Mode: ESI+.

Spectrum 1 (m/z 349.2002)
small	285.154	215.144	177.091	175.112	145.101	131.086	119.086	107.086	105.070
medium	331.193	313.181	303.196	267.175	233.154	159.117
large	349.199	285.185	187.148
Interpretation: No annotation. Eluted at 293 s.

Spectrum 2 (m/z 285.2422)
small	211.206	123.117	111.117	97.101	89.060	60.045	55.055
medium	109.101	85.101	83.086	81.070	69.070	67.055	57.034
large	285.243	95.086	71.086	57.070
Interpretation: Ion formula C17H33O3+; adduct and structure open. Class: Glycerolipids. Confidence 1.00. Eluted at 360 s.

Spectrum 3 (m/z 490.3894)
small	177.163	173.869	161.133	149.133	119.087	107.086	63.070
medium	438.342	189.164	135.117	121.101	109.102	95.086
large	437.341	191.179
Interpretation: Peaks explained: 437.341 C30H45O2+, 191.179 C14H23+, 135.117 C10H15+, 121.101 C9H13+, 109.102 C8H13+, 95.086 C7H11+. Likely formula C30H48O4 ([M+NH4]+, ion C30H52NO4+). Confidence 0.97. Eluted at 373 s.

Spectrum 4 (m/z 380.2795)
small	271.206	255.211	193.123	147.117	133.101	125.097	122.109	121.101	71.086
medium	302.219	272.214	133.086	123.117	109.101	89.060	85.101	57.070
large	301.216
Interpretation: Ion formula C22H38NO4+; adduct and structure open. Confidence 0.92. Eluted at 377 s.

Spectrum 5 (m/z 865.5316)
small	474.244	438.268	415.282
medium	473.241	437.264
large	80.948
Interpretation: Unassigned. Eluted at 345 s.

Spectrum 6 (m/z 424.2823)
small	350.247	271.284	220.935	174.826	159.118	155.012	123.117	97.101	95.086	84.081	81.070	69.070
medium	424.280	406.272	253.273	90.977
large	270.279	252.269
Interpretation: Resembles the [M+H]+ spectrum of LPE O-16:1 (m/z 438.2979); the precursor differs by -CH2. Formula C20H42NO6P, [M+H]+. Probably one CH2 fewer (demethylated form or lower homolog); the site is not known. The scaffold is a hypothesis. Eluted at 357 s.

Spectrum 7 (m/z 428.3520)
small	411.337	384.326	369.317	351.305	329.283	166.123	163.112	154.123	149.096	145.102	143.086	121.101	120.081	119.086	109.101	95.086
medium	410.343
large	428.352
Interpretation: Tentative composition C28H46NO2+. Confidence 0.81. Eluted at 388 s.

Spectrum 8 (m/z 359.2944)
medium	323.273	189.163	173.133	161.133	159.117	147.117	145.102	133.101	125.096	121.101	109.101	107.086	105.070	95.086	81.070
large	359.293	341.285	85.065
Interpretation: Ion formula C24H39O2+; adduct and structure open. Class: Steroids and steroid derivatives. Confidence 1.00. Eluted at 334 s.
Possible structures (probability): CC(CCCO)C1CCC2=C3CCC4CC(O)CCC4(C)C3CC(O)C21C as [M+H-H2O]+ (17%); 5beta-Cholane-3alpha,7alpha,12alpha,24-tetrol, CC(CCCO)C1CCC2C3C(O)CC4CC(O)CCC4(C)C3CC(O)C12C as [M+H-2H2O]+ (7%); other (76%)

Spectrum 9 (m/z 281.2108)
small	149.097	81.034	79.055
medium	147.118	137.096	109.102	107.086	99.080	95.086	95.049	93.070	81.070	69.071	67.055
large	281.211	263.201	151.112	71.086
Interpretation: Fragment formulas: 263.201 C17H27O2+, 151.112 C10H15O+, 99.080 C6H11O+, 95.086 C7H11+, 71.086 C5H11+, 67.055 C5H7+. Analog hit: FA 18:2;O | [M+H]+ | delta -16.0313 | -CH4. Ion C17H29O3+, neutral C17H28O3. The formula is firmer than the structure. Eluted at 339 s.

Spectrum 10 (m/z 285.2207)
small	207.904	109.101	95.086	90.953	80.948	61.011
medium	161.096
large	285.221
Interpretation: Ion formula C20H29O+; adduct and structure open. Confidence 0.92. Eluted at 386 s.
Possible structures for C20H28O [M+H]+ (probability): CC1(C)CCC2C3CCC4=CC(=O)CCC4=C3CCC21C (17%); CC1CC2(C)C(C)CCC2C2CCC3=CC(=O)CCC3=C12 (9%); CC1CC2C3CCC4=CC(=O)CCC4(C)C3=CCC2(C)C1 (9%); CC1CC2C3CC=C4CC(=O)CCC4(C)C3=CCC2(C)C1 (7%); other (58%)

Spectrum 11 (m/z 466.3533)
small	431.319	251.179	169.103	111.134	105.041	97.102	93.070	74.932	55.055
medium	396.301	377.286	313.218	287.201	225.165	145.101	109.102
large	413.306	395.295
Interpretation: Main product ions: 413.306 C27H41O3+, 395.295 C27H39O2+, 377.286 C27H37O+, 145.101 C11H13+. Likely formula C27H44O5 ([M+NH4]+, ion C27H48NO5+). Confidence 0.92. Eluted at 329 s.
Possible structures for C27H44O5 [M+NH4]+ (probability): 3alpha,12alpha-Dihydroxy-7-oxo-5beta-cholestan-26-oic acid, CC(CCCC(C)C1CCC2C3C(=O)CC4CC(O)CCC4(C)C3CC(O)C12C)C(=O)O (15%); CC1(C)CCC(C(C)(O)C2CCC3(O)C4=CCC5CC(O)C(O)CC5(C)C4CCC23C)O1 (4%); other (81%)

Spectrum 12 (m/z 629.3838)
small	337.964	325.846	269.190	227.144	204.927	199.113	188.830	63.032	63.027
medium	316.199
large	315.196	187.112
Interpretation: Ion formula C40H53O6+; adduct and structure open. Class: Prenol lipids. Confidence 0.96. Eluted at 365 s.

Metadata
Species: Rattus norvegicus
Acquired on: Q Exactive
Preparation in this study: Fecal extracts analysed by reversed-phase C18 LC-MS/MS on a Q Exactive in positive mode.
Treatment: control diet
Material: feces
Setting: normal light-dark cycle
Study: ONR Primary - Rat - fecal
Repository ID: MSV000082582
